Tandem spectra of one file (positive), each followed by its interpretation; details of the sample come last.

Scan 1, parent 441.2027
266.1577 6
265.1545 32 C14H21N2O3+ (piece *NCCCCNC(=O)C=Cc1ccc(O)c(OC)c1)
248.1280 4 C14H18NO3+ (piece *CCCCNC(=O)C=Cc1ccc(O)c(OC)c1)
178.0581 12
177.0547 100 C10H9O3+ feruloyl acylium
146.0319 3
145.0285 25 C9H5O2+
117.0335 3 C8H5O+
89.1074 2
Best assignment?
[M+H]+, C24H28N2O6, COc1cc(C=CC(=O)NCCCCNC(=O)C=Cc2ccc(O)c(OC)c2)ccc1O, Diferuloyl putrescine [level 2]. Retention time: 3.1 min.

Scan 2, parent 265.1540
265.1548 16 precursor
248.1279 7 C14H18NO3+ loss of NH3
217.0864 3
205.0863 5
178.0582 13
177.0548 100 C10H9O3+ loss of C4H12N2
173.0598 8
146.0317 2
145.0646 3
145.0285 18 C9H5O2+
89.1074 4 C4H13N2+
87.0442 5
Which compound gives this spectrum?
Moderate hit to Feruloylputrescine, COc1cc(C=CC(=O)NCCCCN)ccc1O; C14H20N2O3 as [M+H]+. The formula is firmer than the structure. Retention time: 3.2 min.

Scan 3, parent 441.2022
266.1578 5
265.1546 29 C14H21N2O3+ (piece *NCCCCNC(=O)C=Cc1ccc(O)c(OC)c1)
248.1281 5 C14H18NO3+ (piece *CCCCNC(=O)C=Cc1ccc(O)c(OC)c1)
178.0581 12
177.0548 100 C10H9O3+ feruloyl acylium
146.0319 3
145.0285 24 C9H5O2+
117.0335 3 C8H5O+
What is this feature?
Putatively Diferuloyl putrescine (C24H28N2O6, [M+H]+): COc1cc(C=CC(=O)NCCCCNC(=O)C=Cc2ccc(O)c(OC)c2)ccc1O. Retention time: 3.2 min.

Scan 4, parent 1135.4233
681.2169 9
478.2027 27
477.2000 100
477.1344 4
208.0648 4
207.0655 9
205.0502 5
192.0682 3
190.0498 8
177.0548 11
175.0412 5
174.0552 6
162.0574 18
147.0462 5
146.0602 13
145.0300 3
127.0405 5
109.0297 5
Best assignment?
Unknown. Retention time: 3.4 min.

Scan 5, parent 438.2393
438.2382 47 precursor
421.2218 4
421.1553 3
379.1022 5
293.2068 13
292.2016 58 C16H26N3O2+
292.1717 3
276.1789 4
275.1741 20 C16H23N2O2+
274.1914 9 C16H24N3O+
221.1286 9 C12H17N2O2+
218.1177 6
205.1052 15
204.1020 99 C12H14NO2+
204.0753 3
203.1180 10 C12H15N2O+
177.0547 16
148.0474 12
147.0441 100 C9H7O2+
145.0302 3
129.1399 2
127.0405 3
119.0505 7
109.0294 2
86.0972 2
Best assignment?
[M+H]+ of C25H31N3O4. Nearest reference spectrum Dicoumaroyl Spermidine, c1(C=CC(=O)NCCCCNCCCNC(=O)C=Cc2ccc(O)cc2)ccc(O)cc1; the fit is partial, so an isomer is as likely. Retention time: 3.0 min.

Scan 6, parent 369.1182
352.1180 2
351.1075 9 C17H19O8+ loss of H2O
208.0688 14
207.0653 100 C11H11O4+
176.0426 8
175.0390 58 C10H7O3+
167.0726 3
162.0550 3
147.0441 21 C9H7O2+
127.0403 3
124.0871 5
119.0492 14 C8H7O+
109.0285 5 C6H5O2+
103.0763 3
97.0284 3
91.0542 5 C7H7+
86.0973 2
85.0286 4
81.0336 8 C5H5O+
What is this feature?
Composition C17H21O9+; not identified further. Likely class: Cinnamic acids and derivatives. Confidence 1.00. Retention time: 2.9 min.

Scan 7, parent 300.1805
286.0887 7
283.2431 8
283.1768 7
282.1700 38 C15H24NO4+ loss of H2O
281.2256 8
269.0844 26
254.9358 6
254.1784 6
241.0863 47
240.0796 6
236.9239 7
187.1522 5
159.1188 8
153.1294 18
149.1344 17
146.0612 14
135.1176 6 C10H15+
133.1024 9
131.0869 5
129.1034 10
123.1181 6
121.1024 10
109.1020 8 C8H13+
109.0285 38 C6H5O2+
107.0861 10 C8H11+
106.0500 100 C3H8NO3+
105.0710 6
95.0862 6 C7H11+
93.0705 16 C7H9+
89.0604 5 C4H9O2+
88.0402 22 C3H6NO2+
84.0809 42 C5H10N+
83.0865 5 C6H11+
81.0709 28 C6H9+
81.0340 6 C5H5O+
79.0549 6 C6H7+
Annotation?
Composition C15H26NO5+; not identified further. Confidence 0.99. Retention time: 3.5 min.

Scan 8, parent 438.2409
438.2385 30 precursor
421.2214 4
293.2139 4
293.1898 9
292.2018 41 C16H26N3O2+
276.1825 4
275.1797 13 C21H23+
274.1959 6
274.1664 5
273.1639 7
221.1323 6
218.1210 4
205.1058 16
204.1022 89 C12H14NO2+
204.0753 3
203.1187 5 C12H15N2O+
191.1458 3
177.0550 9
166.0500 11
148.0477 13
147.0443 100 C9H7O2+
145.0299 2
127.0405 4
120.0821 3
119.0492 9 C8H7O+
109.0293 3
95.0857 5
91.0552 3
86.0974 3
84.0818 3
What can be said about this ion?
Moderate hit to Dicoumaroyl Spermidine, O=C(C=Cc1ccc(O)cc1)NCCCCNCCCNC(=O)C=Cc1ccc(O)cc1; C25H31N3O4 as [M+H]+. The formula is firmer than the structure. Retention time: 3.1 min.

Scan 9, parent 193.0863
193.0862 10 precursor
177.0548 15 C10H9O3+ loss of CH4
166.0499 4
162.0633 15
161.0599 100 C10H9O2+ loss of CH4O
149.0598 2
146.0603 3
145.0286 9 C9H5O2+ loss of C2H8O
143.0605 4
135.0442 49 C8H7O2+ loss of C3H6O
134.0683 8
133.0649 65 C9H9O+ loss of C2H4O2
115.0543 8 C9H7+ loss of C2H6O3
110.0603 2
107.0491 3
106.0733 5
105.0700 48 C8H9+ loss of C3H4O3
103.0544 3
91.0542 2
79.0545 3
Which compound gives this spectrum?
Composition C11H13O3+; not identified further. Confidence 1.00. Retention time: 3.1 min.

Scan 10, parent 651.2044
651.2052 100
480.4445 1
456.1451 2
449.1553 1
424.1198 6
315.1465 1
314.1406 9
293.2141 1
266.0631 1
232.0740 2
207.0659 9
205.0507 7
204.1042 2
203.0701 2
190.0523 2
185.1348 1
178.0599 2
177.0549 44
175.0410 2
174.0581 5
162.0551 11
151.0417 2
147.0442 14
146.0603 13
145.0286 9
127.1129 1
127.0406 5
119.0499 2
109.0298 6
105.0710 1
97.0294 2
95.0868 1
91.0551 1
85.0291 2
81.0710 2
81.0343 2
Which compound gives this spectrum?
No annotation. Retention time: 3.4 min.

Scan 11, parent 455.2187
280.1737 6
279.1701 28 C15H23N2O3+
178.0582 12
177.0548 100 C10H9O3+
146.0320 2
145.0286 25 C9H5O2+
117.0335 3 C8H5O+
What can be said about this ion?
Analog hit: Diferuloyl putrescine | COc1cc(C=CC(=O)NCCCCNC(=O)C=Cc2ccc(O)c(OC)c2)ccc1O | [M+H]+ | delta +14.0157 | +CH2. Likely C25H30N2O6, observed as [M+H]+. Probably one more CH2 (methylated form or homolog); the site is not known. Treat the relationship as a lead only. Retention time: 3.4 min.

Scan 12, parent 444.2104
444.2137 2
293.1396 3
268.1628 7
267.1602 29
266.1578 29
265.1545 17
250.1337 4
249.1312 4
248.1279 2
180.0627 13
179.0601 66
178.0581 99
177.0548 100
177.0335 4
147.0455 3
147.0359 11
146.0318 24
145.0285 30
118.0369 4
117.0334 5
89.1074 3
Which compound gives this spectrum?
Unknown. Retention time: 3.2 min.

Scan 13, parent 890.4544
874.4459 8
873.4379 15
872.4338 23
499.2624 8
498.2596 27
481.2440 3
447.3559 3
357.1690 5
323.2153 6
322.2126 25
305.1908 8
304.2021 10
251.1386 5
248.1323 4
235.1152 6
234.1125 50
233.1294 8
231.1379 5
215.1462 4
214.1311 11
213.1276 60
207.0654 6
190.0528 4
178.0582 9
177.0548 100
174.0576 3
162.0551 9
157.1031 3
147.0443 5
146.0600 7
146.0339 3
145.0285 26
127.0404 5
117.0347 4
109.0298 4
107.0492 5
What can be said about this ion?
Unassigned. Retention time: 3.4 min.

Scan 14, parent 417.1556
417.1540 19 precursor
388.1535 3
387.1437 8 C21H23O7+ loss of CH2O
330.1109 8
315.0904 5
235.0965 6 C13H15O4+
233.0847 11
217.0893 4
205.0862 9 C12H13O3+
192.0768 5
191.0703 30 C11H11O3+
182.0531 6
181.0496 54 C9H9O4+
177.0569 4
173.0623 23
168.0740 11
167.0704 100 C9H11O3+
167.0502 3
163.0753 6 C10H11O2+
151.0411 3
147.0459 4
145.0649 5 C10H9O+
131.0494 7 C9H7O+
107.0505 5
103.0553 4
86.0603 5
Which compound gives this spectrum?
Composition C22H25O8+; not identified further. Confidence 1.00. Retention time: 3.5 min.

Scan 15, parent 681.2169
681.2161 50 precursor
665.2120 8
664.2087 46
663.2054 100 C33H36NaO13+ loss of H2O
633.1957 3
458.1475 5
457.1434 26
456.1393 78
455.1305 4 C22H24NaO9+
442.1182 3
441.1161 13
439.1354 10 C22H24NaO8+
438.1278 4
409.1260 10 C21H22NaO7+
401.1212 9
371.1101 4
303.0840 3
285.0728 14 C14H14NaO5+
257.0760 12
256.0705 44 C13H13NaO4+•
255.0626 4
248.0655 5
241.0474 11 C12H10NaO4+
234.0883 6
231.0626 10 C11H12NaO4+
230.0549 13 C11H11NaO4+•
225.0524 12 C12H10NaO3+
219.0651 10 C12H11O4+
217.0472 6 C10H10NaO4+
205.0473 30 C9H10NaO4+
204.0393 8
203.0701 5 C12H11O3+
203.0319 3
177.0546 9 C10H9O3+
176.0445 3
147.0441 4
Best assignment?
C33H38NaO14+; most likely C33H38O14 as [M+Na]+. No structure assigned. Confidence 0.96. Retention time: 3.3 min.

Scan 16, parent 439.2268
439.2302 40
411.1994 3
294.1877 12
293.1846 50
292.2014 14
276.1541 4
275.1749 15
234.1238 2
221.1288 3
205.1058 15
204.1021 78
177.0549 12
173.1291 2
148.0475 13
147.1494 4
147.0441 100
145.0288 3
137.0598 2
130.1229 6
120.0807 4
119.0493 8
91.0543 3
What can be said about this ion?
No confident match or formula. Retention time: 3.0 min.

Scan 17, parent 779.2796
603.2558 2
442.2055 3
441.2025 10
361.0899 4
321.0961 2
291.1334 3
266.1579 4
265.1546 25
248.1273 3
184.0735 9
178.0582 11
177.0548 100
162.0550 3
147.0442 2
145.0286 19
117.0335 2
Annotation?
Unassigned. Retention time: 3.4 min.

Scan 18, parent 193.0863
193.0859 11 precursor
177.0547 28 C10H9O3+ loss of CH4
166.0500 3
163.0392 2
162.0632 13
161.0598 100 C10H9O2+ loss of CH4O
149.0598 3
145.0284 17 C9H5O2+ loss of C2H8O
143.0606 4
135.0440 45 C8H7O2+ loss of C3H6O
134.0681 9
133.0648 68 C9H9O+ loss of C2H4O2
117.0335 3
115.0543 8 C9H7+ loss of C2H6O3
107.0493 3
106.0733 5
105.0699 46 C8H9+ loss of C3H4O3
103.0543 3
79.0543 3
Best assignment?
Composition C11H13O3+; not identified further. Confidence 1.00. Retention time: 3.0 min.

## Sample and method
Organism or sample type: Zea mays with Bacillus subtilis
Instrument: Q-Exactive
Preparation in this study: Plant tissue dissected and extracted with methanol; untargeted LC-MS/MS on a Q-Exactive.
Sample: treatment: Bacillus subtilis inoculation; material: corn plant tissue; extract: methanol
Data set: Corn-Bacillus Interaction V
